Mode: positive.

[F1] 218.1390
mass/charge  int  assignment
95.086  3
99.044  28  C5H7O2+ loss of C5H13NO2
123.081  7  C8H11O+ loss of C2H9NO3
125.060  4
127.076  7  C7H11O2+ loss of C3H9NO2
137.096  6  C9H13O+ loss of CH7NO3
141.091  4  C8H13O2+ loss of C2H7NO2
147.081  2
155.107  12  C9H15O2+ loss of CH5NO2
165.091  22  C10H13O2+ loss of 2 H2O + NH3
166.095  3
183.102  100  C10H15O3+ loss of H2O + NH3
184.105  11
Result: Ion C10H20NO4+, likely [M+NH4]+ of C10H16O4; structure open. (p = 0.99). Retention time: 1.7 min.
Ranked candidates for C10H16O4 [M+NH4]+: 6,9-dioxo-decanoic acid, CC(=O)CCC(=O)CCCCC(=O)O 0.18; other 0.82

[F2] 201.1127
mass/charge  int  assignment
71.049  8  C4H7O+ loss of C6H10O3
93.070  7  C7H9+ loss of C3H8O4
95.086  11  C7H11+ loss of C3H6O4
99.044  100  C5H7O2+ loss of C5H10O2
123.081  17  C8H11O+ loss of C2H6O3
125.060  10  C7H9O2+ loss of C3H8O2
127.076  22  C7H11O2+ loss of C3H6O2
137.096  16  C9H13O+ loss of CH2O2 + H2O
141.091  15  C8H13O2+ loss of C2H4O2
147.081  8  C10H11O+ loss of 3 H2O
155.107  29  C9H15O2+ loss of CH2O2
165.091  29  C10H13O2+ loss of 2 H2O
183.102  62  C10H15O3+ loss of H2O
184.105  7
Result: Ion C10H17O4+, likely [M+H]+ of C10H16O4; structure open. (p = 0.91). Retention time: 1.7 min.
Ranked candidates for C10H16O4 [M+H]+: 6,9-dioxo-decanoic acid, CC(=O)CCC(=O)CCCCC(=O)O 0.31; other 0.69

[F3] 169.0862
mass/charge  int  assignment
79.054  13  C6H7+ loss of C3H6O3
81.070  22  C6H9+ loss of C3H4O3
95.086  59  C7H11+ loss of C2H2O3
97.065  10  C6H9O+ loss of C3H4O2
105.070  14  C8H9+ loss of CH2O2 + H2O
109.065  21  C7H9O+ loss of C2H4O2
111.044  8  C6H7O2+ loss of C3H6O
123.081  100  C8H11O+ loss of CH2O2
124.084  9
125.060  12  C7H9O2+ loss of C2H4O
141.055  6
151.076  21  C9H11O2+ loss of H2O
152.071  5
169.086  21  C9H13O3+ (precursor)
Result: Level 3: related to the [M+H]+ ion of Terrein, CCCC1CC(=O)C(=O)C1=O, with +CH2 (+14.0157 Da). 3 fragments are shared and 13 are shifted. So [M+H]+ of C9H12O3. The formula is firmer than the structure. Retention time: 1.8 min.

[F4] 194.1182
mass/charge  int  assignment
58.066  13  C3H8N+ loss of C8H8O2
72.081  8  C4H10N+ loss of C7H6O2
73.029  5  C3H5O2+ loss of C8H11N
89.060  30
107.049  5  C7H7O+ loss of C4H9NO
111.044  3  C6H7O2+ loss of C5H9N
125.060  4  C7H9O2+ loss of C4H7N
133.086  11
135.044  47  C8H7O2+ loss of C3H9N
136.048  6
149.060  13  C9H9O2+ loss of C2H7N
153.055  11
178.050  5
194.118  100  C11H16NO2+ (precursor)
Result: Ion formula C11H16NO2+; adduct and structure open. (p = 0.99). Retention time: 1.8 min.
Ranked candidates: (3-carboxyphenyl)methyl-trimethylazanium, C[N+](C)(C)Cc1cccc(C(=O)O)c1 as [M]+ 0.22; (4-carboxyphenyl)methyl-trimethylazanium, C[N+](C)(C)Cc1ccc(C(=O)O)cc1 as [M]+ 0.17; 1,3-Benzodioxolylbutanamine, CCC(N)Cc1ccc2c(c1)OCO2 as [M+H]+ 0.11; C[N+](C)(C)CC(=O)c1ccc(O)cc1 as [M]+ (in silico) 0.03; other 0.47

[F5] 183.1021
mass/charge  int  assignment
71.049  14  C4H7O+ loss of C6H8O2
93.070  31  C7H9+ loss of C3H6O3
95.086  27  C7H11+ loss of C3H4O3
97.065  33  C6H9O+ loss of C4H6O2
99.044  100  C5H7O2+ loss of C5H8O
113.964  16
123.081  44  C8H11O+ loss of C2H4O2
125.060  71  C7H9O2+ loss of C3H6O
127.076  20  C7H11O2+ loss of C3H4O
137.096  48  C9H13O+ loss of CH2O2
147.081  17  C10H11O+ loss of 2 H2O
155.107  26  C9H15O2+ loss of CO
165.091  60  C10H13O2+ loss of H2O
183.102  51  C10H15O3+ (precursor)
Result: Ion formula C10H15O3+; adduct and structure open. (p = 1.00). Retention time: 1.8 min.

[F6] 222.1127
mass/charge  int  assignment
58.066  52  C3H8N+ loss of C9H8O3
86.097  14  C5H12N+ loss of C7H4O3
91.054  22  C7H7+ loss of C5H9NO3
93.070  21  C7H9+ loss of C5H7NO3
119.049  56  C8H7O+ loss of C4H9NO2
121.065  18  C8H9O+ loss of C4H7NO2
135.044  15  C8H7O2+ loss of C4H9NO
162.055  13  C9H8NO2+ loss of C3H8O
163.039  17  C9H7O3+ loss of C3H9N
163.123  23
165.055  20  C9H9O3+ loss of C3H7N
178.123  56  C11H16NO+ loss of CO2
180.102  17  C10H14NO2+ loss of C2H2O
222.113  100  C12H16NO3+ (precursor)
Result: Ion formula C12H16NO3+; adduct and structure open. (p = 1.00). Retention time: 2.0 min.

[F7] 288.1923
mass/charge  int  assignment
70.066  4  C4H8N+
72.081  11  C4H10N+
75.056  9  C2H7N2O+
86.097  27  C5H12N+
116.071  12  C5H10NO2+ loss of C8H16N2O2
118.086  9  C5H12NO2+ loss of C8H14N2O2
129.103  10  C6H13N2O+ loss of C7H13NO3
143.118  100  C7H15N2O+ loss of C6H11NO3
144.103  7  C7H14NO2+ loss of C6H12N2O2
144.121  9
157.061  8  C6H9N2O3+ loss of C7H17NO
171.113  15  C8H15N2O2+ loss of C5H11NO2
237.113  5
255.123  4
Result: Ion C13H26N3O4+, likely [M+H]+ of C13H25N3O4; structure open. (p = 0.94). Retention time: 2.0 min.
Ranked candidates for C13H25N3O4 [M+H]+: Gly-Ile-Val, CCC(C)C(NC(=O)CN)C(=O)NC(C(=O)O)C(C)C 0.17; Gly-Leu-Val, CC(C)CC(NC(=O)CN)C(=O)NC(C(=O)O)C(C)C 0.09; Gly-Val-Ile, CCC(C)C(NC(=O)C(NC(=O)CN)C(C)C)C(=O)O 0.03; other 0.71

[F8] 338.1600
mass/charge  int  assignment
84.081  11  C5H10N+
88.039  15  C3H6NO2+
123.044  4  C7H7O2+
126.055  5  C6H8NO2+
130.087  14  C6H12NO2+
137.060  9  C8H9O2+
182.082  4  C9H12NO3+ loss of C8H12O3
213.091  5  C14H13O2+ loss of C3H11NO4
222.076  10  C11H12NO4+ loss of C6H12O2
257.117  9  C16H17O3+ loss of CH7NO3
274.144  9  C16H20NO3+ loss of CH2O2 + H2O
292.155  49  C16H22NO4+ loss of CH2O2
293.158  11
338.160  100  C17H24NO6+ (precursor)
Result: Ion C17H24NO6+, likely [M+H]+ of C17H23NO6; structure open. (p = 0.90). Retention time: 2.0 min.

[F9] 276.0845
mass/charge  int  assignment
70.066  13  C4H8N+
74.060  10  C3H8NO+
84.081  10  C5H10N+ loss of C7H5NaO5
132.081  13  C9H10N+ loss of C3H5NaO5
139.076  10  C8H11O2+ loss of C4H4NNaO3
146.061  29  C9H8NO+ loss of C3H7NaO4
177.092  11  C11H13O2+ loss of CH2NNaO3
181.087  10  C10H13O3+ loss of C2H2NNaO2
188.071  76  C11H10NO2+ loss of CH5NaO3
195.103  12  C11H15O3+ loss of CNNaO2
215.082  38
223.097  11  C12H15O4+ loss of NNaO
241.107  27
276.085  100  C12H15NNaO5+ (precursor)
Result: Ion C12H15NNaO5+, likely [M+Na]+ of C12H15NO5; structure open. Likely class: Carboxylic acids and derivatives. Another ion of the same compound would help confirm this. (p = 0.93). Retention time: 2.0 min.

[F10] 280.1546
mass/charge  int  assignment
88.039  15  C3H6NO2+ loss of C12H16O2
120.081  21  C8H10N+ loss of C7H12O4
134.081  9  C5H12NO3+ loss of C10H10O
137.060  29  C8H9O2+ loss of C7H13NO2
161.060  4  C10H9O2+ loss of C5H13NO2
163.075  3  C10H11O2+ loss of C5H11NO2
175.076  10  C11H11O2+ loss of C4H11NO2
178.087  4  C10H12NO2+ loss of C5H10O2
189.091  12  C12H13O2+ loss of C3H9NO2
207.066  4  C11H11O4+ loss of C4H11N
217.123  5  C14H17O2+ loss of CH5NO2
234.149  45  C14H20NO2+ loss of CH2O2
235.153  8
280.155  100  C15H22NO4+ (precursor)
Result: Ion formula C15H22NO4+; adduct and structure open. (p = 1.00). Retention time: 2.0 min.

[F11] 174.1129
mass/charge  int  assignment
57.034  8  C3H5O+ loss of C5H11NO2
69.070  14  C5H9+ loss of C3H7NO3
72.081  76  C4H10N+ loss of C4H6O3
95.086  8  C7H11+ loss of CH5NO3
97.065  9  C6H9O+ loss of C2H7NO2
110.060  4
118.086  23  C5H12NO2+ loss of C3H4O
128.107  17  C7H14NO+ loss of CH2O2
138.092  6  C8H12NO+ loss of 2 H2O
139.076  6  C8H11O2+ loss of H2O + NH3
156.102  100  C8H14NO2+ loss of H2O
156.138  21
157.105  10
174.113  7  C8H16NO3+ (precursor)
Result: Ion C8H16NO3+, likely [M+H]+ of C8H15NO3; structure open. (p = 0.95). Retention time: 2.1 min.

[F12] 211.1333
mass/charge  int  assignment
71.050  10  C4H7O+ loss of C8H12O2
93.070  7  C7H9+ loss of C5H10O3
95.049  53  C6H7O+ loss of C6H12O2
99.044  100  C5H7O2+ loss of C7H12O
100.048  5
109.065  24  C7H9O+ loss of C5H10O2
133.102  7  C10H13+ loss of C2H6O3
135.081  14  C9H11O+ loss of C3H8O2
149.060  5  C9H9O2+ loss of C3H10O
151.112  11  C10H15O+ loss of C2H4O2
153.091  13  C9H13O2+ loss of C3H6O
169.123  25  C10H17O2+ loss of C2H2O
193.134  17
211.133  6  C12H19O3+ (precursor)
Result: Ion formula C12H19O3+; adduct and structure open. (p = 1.00). Retention time: 2.1 min.

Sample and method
Source: Homo sapiens
Instrument: Q Exactive
Study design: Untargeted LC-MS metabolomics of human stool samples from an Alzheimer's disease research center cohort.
Material: stool
Data set: U19 Stanford ADRC Samples
Accession: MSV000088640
